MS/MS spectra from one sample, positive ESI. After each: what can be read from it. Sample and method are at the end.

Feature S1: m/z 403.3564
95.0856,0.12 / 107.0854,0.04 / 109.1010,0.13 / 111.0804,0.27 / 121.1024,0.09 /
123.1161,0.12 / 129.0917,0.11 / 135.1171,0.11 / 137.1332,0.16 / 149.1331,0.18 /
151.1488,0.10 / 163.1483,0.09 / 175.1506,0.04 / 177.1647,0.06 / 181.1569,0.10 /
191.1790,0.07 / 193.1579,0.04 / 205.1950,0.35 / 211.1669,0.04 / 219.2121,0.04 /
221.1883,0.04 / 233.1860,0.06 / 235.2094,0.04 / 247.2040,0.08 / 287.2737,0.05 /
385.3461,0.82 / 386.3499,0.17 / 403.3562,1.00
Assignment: Ion formula C27H47O2+; adduct and structure open. Confidence 1.00. Elutes at 13.0 min.
Annotated peaks: 403.3562: precursor | 385.3461: C27H45O+ (loss of H2O) | 287.2737: C21H35+ | 205.1950: C15H25+ | 193.1579: C13H21O+ | 191.1790: C14H23+ | 177.1647: C13H21+ | 151.1488: C11H19+ | 137.1332: C10H17+ | 129.0917: C7H13O2+ | 111.0804: C7H11O+ | 109.1010: C8H13+ | 107.0854: C8H11+ | 95.0856: C7H11+

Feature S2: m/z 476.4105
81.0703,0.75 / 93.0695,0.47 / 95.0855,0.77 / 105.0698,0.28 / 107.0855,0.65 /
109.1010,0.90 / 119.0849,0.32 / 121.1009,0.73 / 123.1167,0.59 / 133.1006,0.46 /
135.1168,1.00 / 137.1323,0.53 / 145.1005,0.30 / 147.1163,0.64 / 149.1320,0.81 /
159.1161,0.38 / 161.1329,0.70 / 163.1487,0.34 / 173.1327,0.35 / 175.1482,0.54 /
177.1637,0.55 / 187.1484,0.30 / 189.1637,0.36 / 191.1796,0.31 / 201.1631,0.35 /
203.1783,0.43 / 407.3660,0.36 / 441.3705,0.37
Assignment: Likely formula C30H50O3 ([M+NH4]+, ion C30H54NO3+). Confidence 0.96. Elutes at 13.2 min.
Annotated peaks: 441.3705: C30H49O2+ (loss of H2O + NH3) | 201.1631: C15H21+ | 191.1796: C14H23+ | 189.1637: C14H21+ | 187.1484: C14H19+ | 177.1637: C13H21+ | 173.1327: C13H17+ | 145.1005: C11H13+ | 137.1323: C10H17+ | 119.0849: C9H11+ | 109.1010: C8H13+ | 107.0855: C8H11+ | 105.0698: C8H9+ | 95.0855: C7H11+ | 93.0695: C7H9+ | 81.0703: C6H9+

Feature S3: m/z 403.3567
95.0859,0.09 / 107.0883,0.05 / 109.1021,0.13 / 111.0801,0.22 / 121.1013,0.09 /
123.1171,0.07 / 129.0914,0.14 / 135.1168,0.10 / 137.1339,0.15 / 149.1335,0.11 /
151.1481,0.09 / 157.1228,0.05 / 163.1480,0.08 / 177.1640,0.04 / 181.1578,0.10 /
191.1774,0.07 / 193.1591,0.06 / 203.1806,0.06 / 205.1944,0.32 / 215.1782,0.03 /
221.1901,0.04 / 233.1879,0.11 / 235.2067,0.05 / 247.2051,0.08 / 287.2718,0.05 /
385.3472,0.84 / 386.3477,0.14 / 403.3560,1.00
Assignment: Ion formula C27H47O2+; adduct and structure open. Confidence 1.00. Elutes at 13.3 min.
Annotated peaks: 403.3560: precursor | 385.3472: C27H45O+ (loss of H2O) | 247.2051: C17H27O+ | 221.1901: C15H25O+ | 205.1944: C15H25+ | 193.1591: C13H21O+ | 181.1578: C12H21O+ | 177.1640: C13H21+ | 157.1228: C9H17O2+ | 151.1481: C11H19+ | 129.0914: C7H13O2+ | 111.0801: C7H11O+ | 109.1021: C8H13+ | 95.0859: C7H11+

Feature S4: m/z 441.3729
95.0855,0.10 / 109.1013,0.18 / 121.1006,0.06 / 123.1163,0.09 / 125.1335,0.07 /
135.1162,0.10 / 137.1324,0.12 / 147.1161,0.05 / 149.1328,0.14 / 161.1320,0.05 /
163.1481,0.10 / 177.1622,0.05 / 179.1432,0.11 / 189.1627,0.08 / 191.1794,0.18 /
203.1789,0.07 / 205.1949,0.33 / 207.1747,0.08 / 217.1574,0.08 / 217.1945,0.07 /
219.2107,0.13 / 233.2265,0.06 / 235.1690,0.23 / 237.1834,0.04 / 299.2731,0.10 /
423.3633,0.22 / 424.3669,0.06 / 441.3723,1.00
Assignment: Ion formula C30H49O2+; adduct and structure open. Likely class: Prenol lipids. Confidence 1.00. Elutes at 13.0 min.
Annotated peaks: 441.3723: precursor | 423.3633: C30H47O+ (loss of H2O) | 299.2731: C22H35+ | 235.1690: C15H23O2+ | 233.2265: C17H29+ | 219.2107: C16H27+ | 217.1945: C16H25+ | 207.1747: C14H23O+ | 205.1949: C15H25+ | 191.1794: C14H23+ | 179.1432: C12H19O+ | 137.1324: C10H17+ | 109.1013: C8H13+ | 95.0855: C7H11+

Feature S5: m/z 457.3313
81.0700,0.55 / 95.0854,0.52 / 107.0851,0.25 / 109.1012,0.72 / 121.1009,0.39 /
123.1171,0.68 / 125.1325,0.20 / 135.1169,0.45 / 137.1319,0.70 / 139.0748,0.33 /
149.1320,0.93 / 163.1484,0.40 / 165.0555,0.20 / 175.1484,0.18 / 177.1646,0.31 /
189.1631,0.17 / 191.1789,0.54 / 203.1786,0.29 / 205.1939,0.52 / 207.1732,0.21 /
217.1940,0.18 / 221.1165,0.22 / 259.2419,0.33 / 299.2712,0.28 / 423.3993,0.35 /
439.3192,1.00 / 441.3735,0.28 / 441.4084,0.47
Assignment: Ion formula C29H45O4+; adduct and structure open. Confidence 1.00. Elutes at 13.0 min.
Annotated peaks: 439.3192: C29H43O3+ (loss of H2O) | 259.2419: C19H31+ | 221.1165: C13H17O3+ | 191.1789: C14H23+ | 189.1631: C14H21+ | 177.1646: C13H21+ | 165.0555: C9H9O3+ | 139.0748: C8H11O2+ | 137.1319: C10H17+ | 125.1325: C9H17+ | 109.1012: C8H13+ | 107.0851: C8H11+ | 95.0854: C7H11+ | 81.0700: C6H9+

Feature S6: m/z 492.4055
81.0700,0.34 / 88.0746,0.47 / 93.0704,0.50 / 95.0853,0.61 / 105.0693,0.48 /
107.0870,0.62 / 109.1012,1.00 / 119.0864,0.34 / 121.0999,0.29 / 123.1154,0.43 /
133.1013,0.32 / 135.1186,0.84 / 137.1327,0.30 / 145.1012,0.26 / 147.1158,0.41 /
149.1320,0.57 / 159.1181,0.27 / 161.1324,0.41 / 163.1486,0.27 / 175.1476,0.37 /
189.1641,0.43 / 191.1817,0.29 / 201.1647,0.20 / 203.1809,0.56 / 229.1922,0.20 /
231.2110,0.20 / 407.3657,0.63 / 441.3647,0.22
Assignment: Likely formula C30H50O4 ([M+NH4]+, ion C30H54NO4+). Confidence 0.91. Elutes at 13.1 min.
Annotated peaks: 231.2110: C17H27+ | 201.1647: C15H21+ | 189.1641: C14H21+ | 145.1012: C11H13+ | 137.1327: C10H17+ | 119.0864: C9H11+ | 109.1012: C8H13+ | 105.0693: C8H9+ | 95.0853: C7H11+ | 93.0704: C7H9+ | 81.0700: C6H9+

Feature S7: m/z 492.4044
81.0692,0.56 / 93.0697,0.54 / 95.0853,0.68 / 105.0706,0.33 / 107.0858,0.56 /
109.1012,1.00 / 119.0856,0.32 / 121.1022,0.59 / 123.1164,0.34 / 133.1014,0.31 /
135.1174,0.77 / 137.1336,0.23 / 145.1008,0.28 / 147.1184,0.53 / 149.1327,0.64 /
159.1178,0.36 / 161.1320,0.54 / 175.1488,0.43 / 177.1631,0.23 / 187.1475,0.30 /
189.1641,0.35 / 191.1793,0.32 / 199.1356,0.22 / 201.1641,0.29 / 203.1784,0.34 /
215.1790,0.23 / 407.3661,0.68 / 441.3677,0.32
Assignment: Ion formula C30H54NO4+; adduct and structure open. Confidence 0.96. Elutes at 13.2 min.
Annotated peaks: 215.1790: C16H23+ | 201.1641: C15H21+ | 199.1356: C14H17N+• | 191.1793: C14H23+ | 189.1641: C14H21+ | 187.1475: C14H19+ | 177.1631: C13H21+ | 145.1008: C11H13+ | 119.0856: C9H11+ | 109.1012: C8H13+ | 107.0858: C8H11+ | 105.0706: C8H9+ | 95.0853: C7H11+ | 93.0697: C7H9+ | 81.0692: C6H9+

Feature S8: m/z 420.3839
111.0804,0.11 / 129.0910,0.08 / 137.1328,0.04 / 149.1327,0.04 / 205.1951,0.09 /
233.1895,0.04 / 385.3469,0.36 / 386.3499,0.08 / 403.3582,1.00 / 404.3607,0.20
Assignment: Ion formula C27H50NO2+; adduct and structure open. Confidence 1.00. Elutes at 13.0 min.
Annotated peaks: 403.3582: C27H47O2+ (loss of NH3) | 385.3469: C27H45O+ (loss of H2O + NH3) | 233.1895: C16H25O+ | 205.1951: C15H25+ | 137.1328: C10H17+ | 129.0910: C7H13O2+ | 111.0804: C7H11O+

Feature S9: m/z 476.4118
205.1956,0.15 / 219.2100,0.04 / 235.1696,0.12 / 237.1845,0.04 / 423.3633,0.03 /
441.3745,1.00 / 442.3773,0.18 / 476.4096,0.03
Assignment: Likely formula C30H50O3 ([M+NH4]+, ion C30H54NO3+). Confidence 0.97. Elutes at 13.0 min.
Annotated peaks: 476.4096: precursor | 441.3745: C30H49O2+ (loss of H2O + NH3) | 235.1696: C15H23O2+ | 205.1956: C15H25+

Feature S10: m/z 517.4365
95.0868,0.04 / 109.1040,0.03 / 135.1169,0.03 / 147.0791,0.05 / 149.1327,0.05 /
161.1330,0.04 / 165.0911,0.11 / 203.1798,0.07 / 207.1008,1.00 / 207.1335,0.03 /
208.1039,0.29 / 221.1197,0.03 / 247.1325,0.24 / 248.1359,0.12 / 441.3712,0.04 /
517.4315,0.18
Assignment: Ion formula C32H57N2O3+; adduct and structure open. Another ion of the same compound would help confirm this. Confidence 0.93. Elutes at 13.0 min.
Annotated peaks: 517.4315: precursor | 247.1325: C15H19O3+ | 207.1008: C12H15O3+ | 165.0911: C10H13O2+

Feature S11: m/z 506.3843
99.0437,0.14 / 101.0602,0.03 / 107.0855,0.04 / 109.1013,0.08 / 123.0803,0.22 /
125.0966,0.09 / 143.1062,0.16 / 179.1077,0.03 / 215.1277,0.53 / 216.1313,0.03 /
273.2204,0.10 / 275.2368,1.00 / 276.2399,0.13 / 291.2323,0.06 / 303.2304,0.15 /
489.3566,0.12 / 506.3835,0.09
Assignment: Ion formula C30H52NO5+; adduct and structure open. Confidence 0.97. Elutes at 13.2 min.
Annotated peaks: 506.3835: precursor | 489.3566: C30H49O5+ (loss of NH3) | 303.2304: C20H31O2+ | 291.2323: C19H31O2+ | 275.2368: C19H31O+ | 273.2204: C19H29O+ | 215.1277: C11H19O4+ | 143.1062: C8H15O2+ | 125.0966: C8H13O+ | 123.0803: C8H11O+ | 109.1013: C8H13+ | 99.0437: C5H7O2+

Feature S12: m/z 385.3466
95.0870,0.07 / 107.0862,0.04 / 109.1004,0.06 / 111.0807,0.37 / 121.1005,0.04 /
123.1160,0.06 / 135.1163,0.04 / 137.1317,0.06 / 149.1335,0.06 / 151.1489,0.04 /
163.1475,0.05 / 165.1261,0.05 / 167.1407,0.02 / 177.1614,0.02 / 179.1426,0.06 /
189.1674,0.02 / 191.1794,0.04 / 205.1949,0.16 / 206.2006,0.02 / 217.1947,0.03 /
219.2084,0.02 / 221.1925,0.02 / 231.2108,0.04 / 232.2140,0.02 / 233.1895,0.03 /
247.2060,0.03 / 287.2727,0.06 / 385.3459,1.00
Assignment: Tentative composition C27H45O+. Confidence 0.75. Elutes at 13.3 min.
Annotated peaks: 385.3459: precursor | 287.2727: C21H35+ (loss of C6H10O) | 247.2060: C17H27O+ | 233.1895: C16H25O+ | 231.2108: C17H27+ | 217.1947: C16H25+ | 205.1949: C15H25+ | 191.1794: C14H23+ | 179.1426: C12H19O+ | 151.1489: C11H19+ | 137.1317: C10H17+ | 111.0807: C7H11O+ | 109.1004: C8H13+ | 107.0862: C8H11+

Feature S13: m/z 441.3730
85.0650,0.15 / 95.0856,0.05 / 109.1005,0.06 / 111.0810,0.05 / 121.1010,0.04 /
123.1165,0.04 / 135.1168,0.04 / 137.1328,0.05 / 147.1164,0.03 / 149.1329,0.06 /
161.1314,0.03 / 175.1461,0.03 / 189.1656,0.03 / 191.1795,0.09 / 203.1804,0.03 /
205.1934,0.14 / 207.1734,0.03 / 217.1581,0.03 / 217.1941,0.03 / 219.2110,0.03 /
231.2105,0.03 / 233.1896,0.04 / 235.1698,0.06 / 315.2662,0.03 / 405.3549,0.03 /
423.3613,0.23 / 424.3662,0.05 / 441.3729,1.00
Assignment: Likely formula C30H48O2 ([M+H]+, ion C30H49O2+). Likely class: Prenol lipids. Confidence 0.90. Elutes at 12.9 min.
Ranked candidates for C30H48O2 [M+H]+: Soyaspongenol C, CC1(C)C=CC2(C)CCC3(C)C(=CCC4C5(C)CCC(O)C(C)(CO)C5CCC43C)C2C1, p=0.04 | 11-oxo-beta-amyrin, CC1(C)CCC2(C)CCC3(C)C(=CC(=O)C4C5(C)CCC(O)C(C)(C)C5CCC43C)C2C1, p=0.04 | Betulinaldehyde, C=C(C)C1CCC2(C=O)CCC3(C)C(CCC4C5(C)CCC(O)C(C)(C)C5CCC43C)C12, p=0.04 | something else, p=0.88
Annotated peaks: 441.3729: precursor | 423.3613: C30H47O+ (loss of H2O) | 235.1698: C15H23O2+ | 233.1896: C16H25O+ | 231.2105: C17H27+ | 219.2110: C16H27+ | 217.1941: C16H25+ | 217.1581: C15H21O+ | 207.1734: C14H23O+ | 191.1795: C14H23+ | 137.1328: C10H17+ | 111.0810: C7H11O+ | 109.1005: C8H13+ | 95.0856: C7H11+ | 85.0650: C5H9O+

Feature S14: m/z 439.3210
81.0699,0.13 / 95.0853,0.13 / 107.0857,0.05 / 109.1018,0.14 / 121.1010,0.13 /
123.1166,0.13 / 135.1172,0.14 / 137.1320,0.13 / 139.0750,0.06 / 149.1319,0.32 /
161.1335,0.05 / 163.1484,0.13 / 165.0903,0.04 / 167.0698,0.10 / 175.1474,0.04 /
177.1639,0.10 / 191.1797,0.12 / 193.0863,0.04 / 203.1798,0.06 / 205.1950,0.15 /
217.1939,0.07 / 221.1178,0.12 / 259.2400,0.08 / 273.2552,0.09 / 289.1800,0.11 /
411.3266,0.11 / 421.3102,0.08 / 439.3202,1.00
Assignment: Ion formula C29H43O3+; adduct and structure open. Confidence 1.00. Elutes at 13.0 min.
Annotated peaks: 439.3202: precursor | 421.3102: C29H41O2+ (loss of H2O) | 411.3266: C28H43O2+ (loss of CO) | 289.1800: C18H25O3+ | 221.1178: C13H17O3+ | 205.1950: C15H25+ | 193.0863: C11H13O3+ | 191.1797: C14H23+ | 177.1639: C13H21+ | 167.0698: C9H11O3+ | 165.0903: C10H13O2+ | 139.0750: C8H11O2+ | 137.1320: C10H17+ | 109.1018: C8H13+ | 107.0857: C8H11+ | 95.0853: C7H11+ | 81.0699: C6H9+

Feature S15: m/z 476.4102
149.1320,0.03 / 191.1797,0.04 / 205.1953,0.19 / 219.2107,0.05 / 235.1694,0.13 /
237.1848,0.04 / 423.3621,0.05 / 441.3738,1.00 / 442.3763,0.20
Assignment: Likely formula C30H50O3 ([M+NH4]+, ion C30H54NO3+). Confidence 0.98. Elutes at 12.9 min.
Annotated peaks: 441.3738: C30H49O2+ (loss of H2O + NH3) | 423.3621: C30H47O+ (loss of 2 H2O + NH3) | 235.1694: C15H23O2+ | 219.2107: C16H27+ | 205.1953: C15H25+ | 191.1797: C14H23+

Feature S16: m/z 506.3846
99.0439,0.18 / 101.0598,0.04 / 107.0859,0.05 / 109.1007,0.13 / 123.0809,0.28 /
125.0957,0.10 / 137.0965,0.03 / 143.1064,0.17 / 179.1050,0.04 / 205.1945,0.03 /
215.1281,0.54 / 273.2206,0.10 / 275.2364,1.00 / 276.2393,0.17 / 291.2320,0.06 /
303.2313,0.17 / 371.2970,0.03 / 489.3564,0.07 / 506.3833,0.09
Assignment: Likely formula C30H48O5 ([M+NH4]+, ion C30H52NO5+). Confidence 0.92. Elutes at 13.2 min.
Annotated peaks: 506.3833: precursor | 489.3564: C30H49O5+ (loss of NH3) | 303.2313: C20H31O2+ | 291.2320: C19H31O2+ | 275.2364: C19H31O+ | 273.2206: C19H29O+ | 215.1281: C11H19O4+ | 143.1064: C8H15O2+ | 125.0957: C8H13O+ | 123.0809: C8H11O+ | 109.1007: C8H13+ | 107.0859: C8H11+ | 101.0598: C5H9O2+ | 99.0439: C5H7O2+

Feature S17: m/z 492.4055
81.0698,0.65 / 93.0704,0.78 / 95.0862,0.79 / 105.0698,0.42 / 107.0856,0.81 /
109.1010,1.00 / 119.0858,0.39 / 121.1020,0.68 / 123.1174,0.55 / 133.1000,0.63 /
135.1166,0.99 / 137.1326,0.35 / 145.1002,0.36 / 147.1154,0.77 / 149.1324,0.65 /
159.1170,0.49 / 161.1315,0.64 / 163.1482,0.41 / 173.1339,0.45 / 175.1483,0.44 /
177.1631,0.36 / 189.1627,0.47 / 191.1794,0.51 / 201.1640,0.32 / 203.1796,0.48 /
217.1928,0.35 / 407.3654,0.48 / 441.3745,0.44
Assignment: Likely formula C30H50O4 ([M+NH4]+, ion C30H54NO4+). Confidence 0.92. Elutes at 13.3 min.
Annotated peaks: 201.1640: C15H21+ | 191.1794: C14H23+ | 177.1631: C13H21+ | 145.1002: C11H13+ | 137.1326: C10H17+ | 119.0858: C9H11+ | 109.1010: C8H13+ | 107.0856: C8H11+ | 105.0698: C8H9+ | 95.0862: C7H11+ | 93.0704: C7H9+ | 81.0698: C6H9+

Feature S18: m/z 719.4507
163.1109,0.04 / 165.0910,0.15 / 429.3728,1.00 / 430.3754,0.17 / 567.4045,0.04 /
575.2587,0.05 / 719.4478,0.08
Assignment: Unknown. Elutes at 12.9 min.

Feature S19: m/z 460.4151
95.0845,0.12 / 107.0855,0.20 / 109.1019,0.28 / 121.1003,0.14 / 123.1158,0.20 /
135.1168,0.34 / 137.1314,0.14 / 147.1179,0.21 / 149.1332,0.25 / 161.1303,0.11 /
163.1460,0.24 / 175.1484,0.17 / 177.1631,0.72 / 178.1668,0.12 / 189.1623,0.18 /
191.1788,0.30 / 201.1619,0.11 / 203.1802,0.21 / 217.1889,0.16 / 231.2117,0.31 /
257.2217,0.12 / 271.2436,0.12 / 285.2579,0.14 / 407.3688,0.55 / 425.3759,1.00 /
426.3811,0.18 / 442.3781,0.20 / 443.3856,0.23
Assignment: Likely formula C30H50O2 ([M+NH4]+, ion C30H54NO2+). Likely class: Prenol lipids. Confidence 0.94. Elutes at 12.9 min.
Ranked candidates for C30H50O2 [M+NH4]+: diepoxysqualene, CC(=CCCC=C(C)CCC=C(C)CCC1OC1(C)C)CCC=C(C)CCC1OC1(C)C, p=0.10 | CC(=CCCC=C(C)CCC1OC1(C)C)CCC=C(C)CCC=C(C)CCC1OC1(C)C, p=0.04 | Lup-20(29)-ene-2alpha,3beta-diol, C=C(C)C1CCC2(C)CCC3(C)C(CCC4C5(C)CC(O)C(O)C(C)(C)C5CCC43C)C12, p=0.03 | something else, p=0.83
Annotated peaks: 425.3759: C30H49O+ (loss of H2O + NH3) | 407.3688: C30H47+ (loss of 2 H2O + NH3) | 285.2579: C21H33+ | 231.2117: C17H27+ | 191.1788: C14H23+ | 177.1631: C13H21+ | 109.1019: C8H13+ | 107.0855: C8H11+ | 95.0845: C7H11+

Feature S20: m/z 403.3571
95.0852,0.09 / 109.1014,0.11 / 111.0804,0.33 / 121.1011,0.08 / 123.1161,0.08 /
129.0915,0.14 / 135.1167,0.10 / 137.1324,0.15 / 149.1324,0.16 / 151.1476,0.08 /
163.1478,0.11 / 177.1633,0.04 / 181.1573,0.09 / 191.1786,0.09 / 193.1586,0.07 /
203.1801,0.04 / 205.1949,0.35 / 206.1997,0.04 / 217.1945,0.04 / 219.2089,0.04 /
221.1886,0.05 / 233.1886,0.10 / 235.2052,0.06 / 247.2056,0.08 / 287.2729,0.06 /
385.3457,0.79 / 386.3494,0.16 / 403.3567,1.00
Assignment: Ion formula C27H47O2+; adduct and structure open. Confidence 1.00. Elutes at 13.0 min.
Annotated peaks: 403.3567: precursor | 385.3457: C27H45O+ (loss of H2O) | 287.2729: C21H35+ | 247.2056: C17H27O+ | 235.2052: C16H27O+ | 217.1945: C16H25+ | 205.1949: C15H25+ | 193.1586: C13H21O+ | 191.1786: C14H23+ | 177.1633: C13H21+ | 151.1476: C11H19+ | 137.1324: C10H17+ | 129.0915: C7H13O2+ | 111.0804: C7H11O+ | 109.1014: C8H13+ | 95.0852: C7H11+

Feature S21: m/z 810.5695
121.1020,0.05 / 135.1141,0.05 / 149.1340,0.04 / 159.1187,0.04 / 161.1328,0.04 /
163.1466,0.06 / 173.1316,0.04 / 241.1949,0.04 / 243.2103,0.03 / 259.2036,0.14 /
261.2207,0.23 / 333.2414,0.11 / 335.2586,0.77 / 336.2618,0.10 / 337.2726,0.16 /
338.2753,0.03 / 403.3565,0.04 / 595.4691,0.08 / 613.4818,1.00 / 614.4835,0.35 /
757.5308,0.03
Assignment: No confident match or formula. Elutes at 13.2 min.

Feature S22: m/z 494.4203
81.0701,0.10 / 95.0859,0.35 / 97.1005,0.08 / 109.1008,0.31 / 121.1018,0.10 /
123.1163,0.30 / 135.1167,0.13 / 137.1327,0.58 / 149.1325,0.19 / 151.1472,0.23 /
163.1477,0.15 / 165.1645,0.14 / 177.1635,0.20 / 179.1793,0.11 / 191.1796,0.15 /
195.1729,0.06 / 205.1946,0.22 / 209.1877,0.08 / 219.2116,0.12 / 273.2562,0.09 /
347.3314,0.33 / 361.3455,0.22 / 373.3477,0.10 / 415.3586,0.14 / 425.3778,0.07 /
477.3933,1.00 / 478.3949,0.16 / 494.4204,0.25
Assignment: Ion formula C30H56NO4+; adduct and structure open. Confidence 0.94. Elutes at 13.3 min.
Annotated peaks: 494.4204: precursor | 477.3933: C30H53O4+ (loss of NH3) | 415.3586: C28H47O2+ (loss of C2H9NO2) | 373.3477: C26H45O+ | 361.3455: C25H45O+ | 347.3314: C24H43O+ | 219.2116: C16H27+ | 205.1946: C15H25+ | 191.1796: C14H23+ | 179.1793: C13H23+ | 177.1635: C13H21+ | 165.1645: C12H21+ | 151.1472: C11H19+ | 137.1327: C10H17+ | 109.1008: C8H13+ | 97.1005: C7H13+ | 95.0859: C7H11+ | 81.0701: C6H9+

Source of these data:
Source given for the study: eudicotyledons
Instrument: Maxis II q-TOF
Preparation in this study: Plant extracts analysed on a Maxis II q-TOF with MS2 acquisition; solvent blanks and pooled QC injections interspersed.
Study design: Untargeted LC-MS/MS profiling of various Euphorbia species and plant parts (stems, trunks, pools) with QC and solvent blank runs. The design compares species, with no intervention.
Data set: Various plant parts
Keywords: Euphorbia, LC-MS
